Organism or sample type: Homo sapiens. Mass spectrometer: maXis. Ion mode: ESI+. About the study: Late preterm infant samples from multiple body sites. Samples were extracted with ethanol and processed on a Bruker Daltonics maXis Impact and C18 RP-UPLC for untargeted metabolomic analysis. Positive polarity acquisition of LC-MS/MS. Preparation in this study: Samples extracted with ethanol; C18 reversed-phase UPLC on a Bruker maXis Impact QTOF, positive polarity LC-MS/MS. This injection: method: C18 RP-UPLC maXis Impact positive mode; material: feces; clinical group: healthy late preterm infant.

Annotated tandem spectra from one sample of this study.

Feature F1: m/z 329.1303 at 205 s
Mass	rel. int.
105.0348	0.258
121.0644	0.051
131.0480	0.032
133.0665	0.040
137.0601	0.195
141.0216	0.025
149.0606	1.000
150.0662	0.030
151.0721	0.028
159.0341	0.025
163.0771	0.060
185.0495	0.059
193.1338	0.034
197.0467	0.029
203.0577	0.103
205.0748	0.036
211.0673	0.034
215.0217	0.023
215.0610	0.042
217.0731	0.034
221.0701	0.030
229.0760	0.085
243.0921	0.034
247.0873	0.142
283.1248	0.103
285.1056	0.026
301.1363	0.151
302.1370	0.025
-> C18H18FN2O3+ fits the precursor and fragments; [M+H]+ of C18H17FN2O3. Structure not assigned.
Assigned peaks: 121.0644 = C8H9O+; 133.0665 = C6H10FO2+; 163.0771 = C7H12FO3+; 185.0495 = C11H6FN2+; 283.1248 = C17H16FN2O+ loss of CH2O2; 301.1363 = C17H18FN2O2+ loss of CO

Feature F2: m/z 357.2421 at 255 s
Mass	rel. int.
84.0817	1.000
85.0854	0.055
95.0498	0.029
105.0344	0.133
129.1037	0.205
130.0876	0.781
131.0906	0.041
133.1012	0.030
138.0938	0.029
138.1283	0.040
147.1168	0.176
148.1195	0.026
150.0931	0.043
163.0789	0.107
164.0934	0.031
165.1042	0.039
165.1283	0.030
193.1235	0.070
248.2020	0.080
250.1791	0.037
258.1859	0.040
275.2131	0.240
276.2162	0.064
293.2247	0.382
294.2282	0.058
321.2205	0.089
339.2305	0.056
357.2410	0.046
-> Ion C18H33N2O5+, likely [M+H]+ of C18H32N2O5; structure open. Likely class: Carboxylic acids and derivatives.
Assigned peaks: 84.0817 = C5H10N+; 105.0344 = C7H5O+; 130.0876 = C6H12NO2+; 138.1283 = C9H16N+; 147.1168 = C11H15+; 193.1235 = C12H17O2+; 248.2020 = C16H26NO+; 275.2131 = C17H27N2O+ loss of CH6O4; 293.2247 = C17H29N2O2+ loss of CH2O2 + H2O; 339.2305 = C18H31N2O4+ loss of H2O; 357.2410 = precursor

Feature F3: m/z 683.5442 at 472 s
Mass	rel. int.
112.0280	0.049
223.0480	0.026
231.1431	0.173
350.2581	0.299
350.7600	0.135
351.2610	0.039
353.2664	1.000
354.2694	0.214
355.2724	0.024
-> Composition C38H76NaO8+; not identified further.

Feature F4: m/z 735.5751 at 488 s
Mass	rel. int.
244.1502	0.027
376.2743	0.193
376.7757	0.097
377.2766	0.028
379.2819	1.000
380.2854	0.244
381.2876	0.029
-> Composition C42H80NaO8+; not identified further. Likely class: Glycerolipids.
